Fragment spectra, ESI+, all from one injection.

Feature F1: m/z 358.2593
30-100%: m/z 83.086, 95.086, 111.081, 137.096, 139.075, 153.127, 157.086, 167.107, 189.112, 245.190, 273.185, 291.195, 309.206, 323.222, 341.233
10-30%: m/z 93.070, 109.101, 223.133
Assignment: The ion is C19H36NO5+. Confidence 0.99. It comes off at 6.4 min.
Assigned peaks: 341.233 C19H33O5+; 323.222 C19H31O4+; 309.206 C18H29O4+; 291.195 C18H27O3+; 273.185 C18H25O2+; 245.190 C17H25O+; 189.112 C9H17O4+; 167.107 C10H15O2+; 157.086 C8H13O3+; 153.127 C10H17O+; 139.075 C8H11O2+; 137.096 C9H13O+; 111.081 C7H11O+; 109.101 C8H13+; 95.086 C7H11+; 93.070 C7H9+; 83.086 C6H11+

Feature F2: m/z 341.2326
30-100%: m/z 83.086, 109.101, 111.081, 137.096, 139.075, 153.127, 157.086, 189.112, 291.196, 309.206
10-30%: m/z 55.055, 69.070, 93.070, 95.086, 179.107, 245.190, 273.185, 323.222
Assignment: The ion is C19H33O5+. Confidence 0.98. It comes off at 6.4 min.
Assigned peaks: 323.222 C19H31O4+; 309.206 C18H29O4+; 291.196 C18H27O3+; 273.185 C18H25O2+; 245.190 C17H25O+; 189.112 C9H17O4+; 179.107 C11H15O2+; 157.086 C8H13O3+; 153.127 C10H17O+; 139.075 C8H11O2+; 137.096 C9H13O+; 111.081 C7H11O+; 109.101 C8H13+; 95.086 C7H11+; 93.070 C7H9+; 83.086 C6H11+; 69.070 C5H9+; 55.055 C4H7+

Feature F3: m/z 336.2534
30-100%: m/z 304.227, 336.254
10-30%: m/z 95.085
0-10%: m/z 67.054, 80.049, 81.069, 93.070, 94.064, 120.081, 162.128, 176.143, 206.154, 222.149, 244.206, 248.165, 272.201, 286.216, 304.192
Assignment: The ion is C20H34NO3+. Confidence 1.00. It comes off at 6.5 min.
Assigned peaks: 336.254 precursor; 304.227 C19H30NO2+; 286.216 C19H28NO+; 272.201 C18H26NO+; 248.165 C15H22NO2+; 244.206 C17H26N+; 222.149 C13H20NO2+; 206.154 C13H20NO+; 176.143 C12H18N+; 162.128 C11H16N+; 120.081 C8H10N+; 93.070 C7H9+; 81.069 C6H9+; 80.049 C5H6N+; 67.054 C5H7+

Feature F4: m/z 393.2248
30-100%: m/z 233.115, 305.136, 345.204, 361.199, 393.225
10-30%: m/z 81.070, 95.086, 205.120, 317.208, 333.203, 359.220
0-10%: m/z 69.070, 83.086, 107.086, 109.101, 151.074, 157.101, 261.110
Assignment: C20H34NaO6+; most likely C20H34O6 as [M+Na]+. No structure assigned. Confidence 0.95. It comes off at 6.5 min.
Assigned peaks: 393.225 precursor; 361.199 C19H30NaO5+; 345.204 C19H30NaO4+; 333.203 C18H30NaO4+; 317.208 C18H30NaO3+; 305.136 C15H22NaO5+; 261.110 C13H18NaO4+; 233.115 C12H18NaO3+; 205.120 C11H18NaO2+; 157.101 C12H13+; 151.074 C7H12NaO2+; 109.101 C8H13+; 107.086 C8H11+; 95.086 C7H11+; 83.086 C6H11+; 81.070 C6H9+; 69.070 C5H9+

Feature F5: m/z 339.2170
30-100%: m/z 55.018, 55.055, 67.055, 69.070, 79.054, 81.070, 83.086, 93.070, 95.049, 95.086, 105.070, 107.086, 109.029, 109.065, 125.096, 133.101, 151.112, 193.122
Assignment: The ion is C19H31O5+. Confidence 1.00. It comes off at 6.5 min.
Assigned peaks: 193.122 C12H17O2+; 151.112 C10H15O+; 125.096 C8H13O+; 109.065 C7H9O+; 109.029 C6H5O2+; 107.086 C8H11+; 105.070 C8H9+; 95.086 C7H11+; 95.049 C6H7O+; 93.070 C7H9+; 83.086 C6H11+; 81.070 C6H9+; 79.054 C6H7+; 69.070 C5H9+; 67.055 C5H7+; 55.055 C4H7+; 55.018 C3H3O+

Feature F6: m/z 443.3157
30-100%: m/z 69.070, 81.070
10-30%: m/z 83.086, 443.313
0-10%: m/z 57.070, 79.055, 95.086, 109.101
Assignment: The ion is C28H43O4+. Confidence 1.00. It comes off at 6.5 min.
Assigned peaks: 443.313 precursor; 95.086 C7H11+; 83.086 C6H11+; 81.070 C6H9+; 69.070 C5H9+; 57.070 C4H9+

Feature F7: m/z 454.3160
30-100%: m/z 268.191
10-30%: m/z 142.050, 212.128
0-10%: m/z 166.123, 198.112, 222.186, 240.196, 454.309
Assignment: Ion formula probably C25H44NO6+. Confidence 0.55. It comes off at 6.5 min.
Assigned peaks: 268.191 C15H26NO3+; 240.196 C14H26NO2+; 222.186 C14H24NO+; 212.128 C11H18NO3+; 166.123 C10H16NO+; 142.050 C6H8NO3+

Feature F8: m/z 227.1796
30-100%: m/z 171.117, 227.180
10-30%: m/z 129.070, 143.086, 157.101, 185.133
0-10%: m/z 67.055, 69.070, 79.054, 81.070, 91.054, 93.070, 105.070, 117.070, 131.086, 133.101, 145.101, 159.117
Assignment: The ion is C17H23+. Confidence 1.00. It comes off at 6.5 min.
Assigned peaks: 227.180 precursor; 185.133 C14H17+; 171.117 C13H15+; 157.101 C12H13+; 143.086 C11H11+; 129.070 C10H9+; 117.070 C9H9+; 105.070 C8H9+; 93.070 C7H9+; 91.054 C7H7+; 81.070 C6H9+; 79.054 C6H7+; 69.070 C5H9+; 67.055 C5H7+

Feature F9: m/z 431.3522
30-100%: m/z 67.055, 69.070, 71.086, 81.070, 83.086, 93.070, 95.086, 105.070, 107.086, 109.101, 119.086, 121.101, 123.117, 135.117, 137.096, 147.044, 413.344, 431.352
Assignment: The ion is C28H47O3+. Confidence 0.99. It comes off at 6.6 min.
Assigned peaks: 431.352 precursor; 147.044 C9H7O2+; 137.096 C9H13O+; 123.117 C9H15+; 119.086 C9H11+; 109.101 C8H13+; 107.086 C8H11+; 105.070 C8H9+; 95.086 C7H11+; 93.070 C7H9+; 83.086 C6H11+; 81.070 C6H9+; 71.086 C5H11+; 69.070 C5H9+; 67.055 C5H7+

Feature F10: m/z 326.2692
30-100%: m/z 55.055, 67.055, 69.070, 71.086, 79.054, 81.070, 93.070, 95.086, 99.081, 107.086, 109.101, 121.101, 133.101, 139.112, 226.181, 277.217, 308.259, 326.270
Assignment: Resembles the [M+H]+ spectrum of FA 18:2;O (m/z 297.2424); the precursor differs by +CH3N. So [M+H]+ of C19H35NO3. Treat the relationship as a lead only. It comes off at 6.6 min.
Assigned peaks: 326.270 precursor; 308.259 C19H34NO2+; 139.112 C9H15O+; 109.101 C8H13+; 107.086 C8H11+; 99.081 C6H11O+; 95.086 C7H11+; 93.070 C7H9+; 81.070 C6H9+; 79.054 C6H7+; 71.086 C5H11+; 69.070 C5H9+; 67.055 C5H7+; 55.055 C4H7+

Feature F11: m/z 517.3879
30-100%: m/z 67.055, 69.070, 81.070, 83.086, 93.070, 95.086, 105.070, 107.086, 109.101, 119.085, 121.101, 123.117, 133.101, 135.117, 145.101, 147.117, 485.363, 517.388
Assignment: The ion is C32H53O5+. Confidence 0.99. It comes off at 6.6 min.
Assigned peaks: 517.388 precursor; 485.363 C31H49O4+; 123.117 C9H15+; 119.085 C9H11+; 109.101 C8H13+; 107.086 C8H11+; 105.070 C8H9+; 95.086 C7H11+; 93.070 C7H9+; 83.086 C6H11+; 81.070 C6H9+; 69.070 C5H9+; 67.055 C5H7+

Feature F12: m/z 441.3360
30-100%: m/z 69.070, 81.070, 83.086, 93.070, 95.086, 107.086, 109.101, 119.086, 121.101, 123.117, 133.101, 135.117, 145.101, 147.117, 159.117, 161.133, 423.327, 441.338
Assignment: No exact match. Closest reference: enoxolone, CC1(C(=O)O)CCC2(C)CCC3(C)C(=CC(=O)C4C5(C)CCC(O)C(C)(C)C5CCC43C)C2C1 ([M+H-H2O]+ 453.3363), shifted by -12.0000 (-C). That gives C29H45O3+. Treat the relationship as a lead only. It comes off at 6.6 min.
Assigned peaks: 441.338 precursor; 423.327 C29H43O2+; 161.133 C12H17+; 123.117 C9H15+; 119.086 C9H11+; 109.101 C8H13+; 107.086 C8H11+; 95.086 C7H11+; 93.070 C7H9+; 83.086 C6H11+; 81.070 C6H9+; 69.070 C5H9+

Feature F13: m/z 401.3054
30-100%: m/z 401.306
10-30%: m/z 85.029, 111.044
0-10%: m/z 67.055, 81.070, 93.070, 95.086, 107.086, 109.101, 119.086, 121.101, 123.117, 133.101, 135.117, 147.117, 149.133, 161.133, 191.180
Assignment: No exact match. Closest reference: Obeticholic acid, CCC1C(O)C2C3CCC(C(C)CCC(=O)O)C3(C)CCC2C2(C)CCC(O)CC12 ([M+H-H2O]+ 403.3207), shifted by -2.0157 (-H2). Ion formula C26H41O3+. The scaffold is a hypothesis. It comes off at 6.6 min.
Assigned peaks: 401.306 precursor; 191.180 C14H23+; 161.133 C12H17+; 149.133 C11H17+; 123.117 C9H15+; 119.086 C9H11+; 109.101 C8H13+; 107.086 C8H11+; 95.086 C7H11+; 93.070 C7H9+; 81.070 C6H9+; 67.055 C5H7+

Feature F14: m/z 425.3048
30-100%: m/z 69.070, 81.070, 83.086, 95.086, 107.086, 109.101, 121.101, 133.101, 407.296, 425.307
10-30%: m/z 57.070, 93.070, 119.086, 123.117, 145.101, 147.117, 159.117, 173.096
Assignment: Level 3: related to the [M+H]+ ion of Ergosterol peroxide, CC(C)C(C)C=CC(C)C1CCC2C1(C)CCC1C23C=CC2(CC(O)CCC12C)OO3, with -H4 (-4.0313 Da). Likely C28H40O3, observed as [M+H]+. Probably four fewer hydrogens (two more double bonds or rings); the site is not known. The formula is firmer than the structure. It comes off at 6.6 min.
Assigned peaks: 425.307 precursor; 407.296 C28H39O2+; 173.096 C12H13O+; 123.117 C9H15+; 119.086 C9H11+; 109.101 C8H13+; 107.086 C8H11+; 95.086 C7H11+; 93.070 C7H9+; 83.086 C6H11+; 81.070 C6H9+; 69.070 C5H9+; 57.070 C4H9+

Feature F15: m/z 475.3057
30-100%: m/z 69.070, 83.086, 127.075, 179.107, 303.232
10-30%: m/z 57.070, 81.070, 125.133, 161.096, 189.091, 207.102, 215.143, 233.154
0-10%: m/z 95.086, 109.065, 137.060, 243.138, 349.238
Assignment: The ion is C28H43O6+. Confidence 0.94. It comes off at 6.7 min.
Assigned peaks: 349.238 C21H33O4+; 303.232 C20H31O2+; 243.138 C16H19O2+; 233.154 C15H21O2+; 215.143 C15H19O+; 207.102 C12H15O3+; 189.091 C12H13O2+; 179.107 C11H15O2+; 161.096 C11H13O+; 137.060 C8H9O2+; 127.075 C7H11O2+; 125.133 C9H17+; 109.065 C7H9O+; 95.086 C7H11+; 83.086 C6H11+; 81.070 C6H9+; 69.070 C5H9+; 57.070 C4H9+

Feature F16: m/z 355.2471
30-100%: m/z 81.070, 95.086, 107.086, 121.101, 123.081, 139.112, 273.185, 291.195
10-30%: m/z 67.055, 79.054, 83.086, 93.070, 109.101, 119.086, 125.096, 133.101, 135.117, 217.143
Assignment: C20H35O5+; most likely C20H34O5 as [M+H]+. No structure assigned. Confidence 0.92. It comes off at 6.7 min.
Assigned peaks: 291.195 C18H27O3+; 273.185 C18H25O2+; 217.143 C11H21O4+; 139.112 C9H15O+; 125.096 C8H13O+; 123.081 C8H11O+; 119.086 C9H11+; 109.101 C8H13+; 107.086 C8H11+; 95.086 C7H11+; 93.070 C7H9+; 83.086 C6H11+; 81.070 C6H9+; 79.054 C6H7+; 67.055 C5H7+

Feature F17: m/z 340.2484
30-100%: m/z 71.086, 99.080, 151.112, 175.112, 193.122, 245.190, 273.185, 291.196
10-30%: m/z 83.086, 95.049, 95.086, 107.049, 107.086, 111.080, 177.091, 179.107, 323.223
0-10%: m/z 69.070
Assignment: The ion is C19H34NO4+. Class: Fatty Acyls. Confidence 1.00. It comes off at 6.7 min.
Assigned peaks: 291.196 C18H27O3+; 273.185 C18H25O2+; 245.190 C17H25O+; 193.122 C12H17O2+; 179.107 C11H15O2+; 177.091 C11H13O2+; 175.112 C12H15O+; 151.112 C10H15O+; 111.080 C7H11O+; 107.086 C8H11+; 107.049 C7H7O+; 99.080 C6H11O+; 95.086 C7H11+; 95.049 C6H7O+; 83.086 C6H11+; 71.086 C5H11+; 69.070 C5H9+

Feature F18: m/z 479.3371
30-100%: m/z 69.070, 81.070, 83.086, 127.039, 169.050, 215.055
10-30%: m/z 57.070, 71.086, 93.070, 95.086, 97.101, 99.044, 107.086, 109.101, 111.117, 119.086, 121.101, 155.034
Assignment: Ion formula probably C28H47O6+. Confidence 0.53. It comes off at 6.8 min.
Assigned peaks: 215.055 C9H11O6+; 169.050 C8H9O4+; 155.034 C7H7O4+; 127.039 C6H7O3+; 119.086 C9H11+; 111.117 C8H15+; 109.101 C8H13+; 107.086 C8H11+; 99.044 C5H7O2+; 97.101 C7H13+; 95.086 C7H11+; 93.070 C7H9+; 83.086 C6H11+; 81.070 C6H9+; 71.086 C5H11+; 69.070 C5H9+; 57.070 C4H9+

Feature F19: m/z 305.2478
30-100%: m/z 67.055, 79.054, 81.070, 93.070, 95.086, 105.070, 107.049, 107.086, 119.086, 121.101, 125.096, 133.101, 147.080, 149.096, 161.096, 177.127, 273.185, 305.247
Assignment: The ion is C20H33O2+. Confidence 1.00. It comes off at 6.8 min.
Assigned peaks: 305.247 precursor; 177.127 C12H17O+; 161.096 C11H13O+; 149.096 C10H13O+; 147.080 C10H11O+; 125.096 C8H13O+; 119.086 C9H11+; 107.086 C8H11+; 107.049 C7H7O+; 105.070 C8H9+; 95.086 C7H11+; 93.070 C7H9+; 81.070 C6H9+; 79.054 C6H7+; 67.055 C5H7+

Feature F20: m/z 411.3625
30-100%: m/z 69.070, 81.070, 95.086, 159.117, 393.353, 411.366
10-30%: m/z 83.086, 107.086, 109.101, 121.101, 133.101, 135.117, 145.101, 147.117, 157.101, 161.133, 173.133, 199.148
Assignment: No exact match. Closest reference: 7alpha-Hydroxycholesterol, CC(C)CCCC(C)C1CCC2C3C(O)C=C4CC(O)CCC4(C)C3CCC12C ([M+H-H2O]+ 385.3465), shifted by +26.0157 (+C2H2). That gives C29H47O+. Reads as C2H2 more (two carbons and a double bond). The formula is firmer than the structure. It comes off at 6.8 min.
Assigned peaks: 411.366 precursor; 393.353 C29H45+; 199.148 C15H19+; 173.133 C13H17+; 161.133 C12H17+; 157.101 C12H13+; 109.101 C8H13+; 107.086 C8H11+; 95.086 C7H11+; 83.086 C6H11+; 81.070 C6H9+; 69.070 C5H9+

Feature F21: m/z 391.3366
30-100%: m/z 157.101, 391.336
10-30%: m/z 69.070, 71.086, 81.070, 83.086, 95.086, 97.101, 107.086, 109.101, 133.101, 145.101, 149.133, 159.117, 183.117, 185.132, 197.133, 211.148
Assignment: The ion is C29H43+. Another ion of the same compound would help confirm this. Confidence 0.93. It comes off at 6.8 min.
Assigned peaks: 391.336 precursor; 211.148 C16H19+; 197.133 C15H17+; 185.132 C14H17+; 183.117 C14H15+; 157.101 C12H13+; 149.133 C11H17+; 109.101 C8H13+; 107.086 C8H11+; 97.101 C7H13+; 95.086 C7H11+; 83.086 C6H11+; 81.070 C6H9+; 71.086 C5H11+; 69.070 C5H9+

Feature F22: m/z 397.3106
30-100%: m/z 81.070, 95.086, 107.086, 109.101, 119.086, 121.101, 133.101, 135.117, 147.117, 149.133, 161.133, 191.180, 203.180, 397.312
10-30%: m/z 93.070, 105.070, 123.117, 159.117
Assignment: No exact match. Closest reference: Trametenolic acid, CC(C)=CCCC(C(=O)O)C1CCC2(C)C3=C(CCC12C)C1(C)CCC(O)C(C)(C)C1CC3 ([M+H-H2O]+ 439.3571), shifted by -42.0470 (-C3H6). Ion formula C27H41O2+. It comes off at 6.9 min.
Assigned peaks: 397.312 precursor; 203.180 C15H23+; 191.180 C14H23+; 161.133 C12H17+; 149.133 C11H17+; 123.117 C9H15+; 119.086 C9H11+; 109.101 C8H13+; 107.086 C8H11+; 105.070 C8H9+; 95.086 C7H11+; 93.070 C7H9+; 81.070 C6H9+

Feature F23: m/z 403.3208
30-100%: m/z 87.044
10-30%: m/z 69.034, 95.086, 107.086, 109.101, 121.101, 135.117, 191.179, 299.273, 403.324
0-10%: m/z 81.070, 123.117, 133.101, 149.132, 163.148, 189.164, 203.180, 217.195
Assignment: The ion is C26H43O3+. Confidence 0.99. It comes off at 6.9 min.
Assigned peaks: 403.324 precursor; 299.273 C22H35+; 217.195 C16H25+; 203.180 C15H23+; 191.179 C14H23+; 189.164 C14H21+; 163.148 C12H19+; 149.132 C11H17+; 123.117 C9H15+; 109.101 C8H13+; 107.086 C8H11+; 95.086 C7H11+; 87.044 C4H7O2+; 81.070 C6H9+; 69.034 C4H5O+

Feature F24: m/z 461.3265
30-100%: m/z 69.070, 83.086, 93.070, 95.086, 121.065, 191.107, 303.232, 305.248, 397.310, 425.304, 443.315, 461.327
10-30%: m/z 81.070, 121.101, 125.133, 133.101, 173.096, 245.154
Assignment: The ion is C28H45O5+. Confidence 0.98. It comes off at 6.9 min.
Assigned peaks: 461.327 precursor; 443.315 C28H43O4+; 425.304 C28H41O3+; 397.310 C27H41O2+; 305.248 C20H33O2+; 303.232 C20H31O2+; 245.154 C16H21O2+; 191.107 C12H15O2+; 173.096 C12H13O+; 125.133 C9H17+; 121.065 C8H9O+; 95.086 C7H11+; 93.070 C7H9+; 83.086 C6H11+; 81.070 C6H9+; 69.070 C5H9+

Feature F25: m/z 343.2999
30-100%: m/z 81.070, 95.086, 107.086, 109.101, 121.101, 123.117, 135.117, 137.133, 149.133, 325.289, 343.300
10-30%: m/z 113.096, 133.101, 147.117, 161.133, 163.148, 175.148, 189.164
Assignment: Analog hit: 24(S)-hydroxycholesterol | CC(C)C(O)CCC(C)C1CCC2C3CC=C4CC(O)CCC4(C)C3CCC12C | [M+H-H2O]+ | delta -42.0470 | -C3H6. That gives C24H39O+. It comes off at 7.0 min.
Assigned peaks: 343.300 precursor; 325.289 C24H37+; 189.164 C14H21+; 175.148 C13H19+; 163.148 C12H19+; 161.133 C12H17+; 149.133 C11H17+; 137.133 C10H17+; 123.117 C9H15+; 109.101 C8H13+; 107.086 C8H11+; 95.086 C7H11+; 81.070 C6H9+

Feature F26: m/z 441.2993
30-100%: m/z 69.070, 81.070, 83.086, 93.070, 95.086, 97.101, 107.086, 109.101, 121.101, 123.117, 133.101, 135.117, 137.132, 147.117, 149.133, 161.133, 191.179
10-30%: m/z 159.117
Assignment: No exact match. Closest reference: 3-O-acetyl-11-hydroxy-beta-boswellic acid, CC(=O)OC1CCC2(C)C(CCC3(C)C2C(O)C=C2C4C(C)C(C)CCC4(C)CCC23C)C1(C)C(=O)O ([M+H-H2O]+ 497.3625), shifted by -56.0626 (-C4H8). Ion formula C28H41O4+. The scaffold is a hypothesis. It comes off at 7.0 min.
Assigned peaks: 191.179 C14H23+; 161.133 C12H17+; 149.133 C11H17+; 137.132 C10H17+; 123.117 C9H15+; 109.101 C8H13+; 107.086 C8H11+; 95.086 C7H11+; 93.070 C7H9+; 81.070 C6H9+; 69.070 C5H9+

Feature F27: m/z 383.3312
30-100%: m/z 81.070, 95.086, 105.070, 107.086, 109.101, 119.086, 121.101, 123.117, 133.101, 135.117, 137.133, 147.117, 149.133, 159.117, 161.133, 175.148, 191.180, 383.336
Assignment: Not annotated. It comes off at 7.0 min.

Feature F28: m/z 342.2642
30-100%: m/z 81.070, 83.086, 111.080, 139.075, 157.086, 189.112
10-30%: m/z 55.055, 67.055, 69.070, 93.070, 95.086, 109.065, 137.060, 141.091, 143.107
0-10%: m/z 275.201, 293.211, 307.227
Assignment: The ion is C19H36NO4+. Confidence 1.00. It comes off at 7.0 min.
Assigned peaks: 307.227 C19H31O3+; 293.211 C18H29O3+; 275.201 C18H27O2+; 189.112 C9H17O4+; 157.086 C8H13O3+; 143.107 C8H15O2+; 141.091 C8H13O2+; 139.075 C8H11O2+; 137.060 C8H9O2+; 111.080 C7H11O+; 109.065 C7H9O+; 95.086 C7H11+; 93.070 C7H9+; 83.086 C6H11+; 81.070 C6H9+; 69.070 C5H9+; 67.055 C5H7+; 55.055 C4H7+

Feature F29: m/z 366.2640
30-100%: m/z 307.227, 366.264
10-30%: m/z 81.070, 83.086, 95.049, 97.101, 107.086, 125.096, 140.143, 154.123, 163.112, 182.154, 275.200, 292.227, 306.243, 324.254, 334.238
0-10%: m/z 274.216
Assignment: The ion is C21H36NO4+. Confidence 0.99. It comes off at 7.0 min.
Assigned peaks: 366.264 precursor; 334.238 C20H32NO3+; 324.254 C19H34NO3+; 307.227 C19H31O3+; 306.243 C19H32NO2+; 292.227 C18H30NO2+; 275.200 C18H27O2+; 274.216 C18H28NO+; 182.154 C11H20NO+; 163.112 C11H15O+; 154.123 C9H16NO+; 140.143 C9H18N+; 125.096 C8H13O+; 107.086 C8H11+; 97.101 C7H13+; 95.049 C6H7O+; 83.086 C6H11+; 81.070 C6H9+

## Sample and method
Source given for the study: environmental samples
Instrument: Q Exactive
Method: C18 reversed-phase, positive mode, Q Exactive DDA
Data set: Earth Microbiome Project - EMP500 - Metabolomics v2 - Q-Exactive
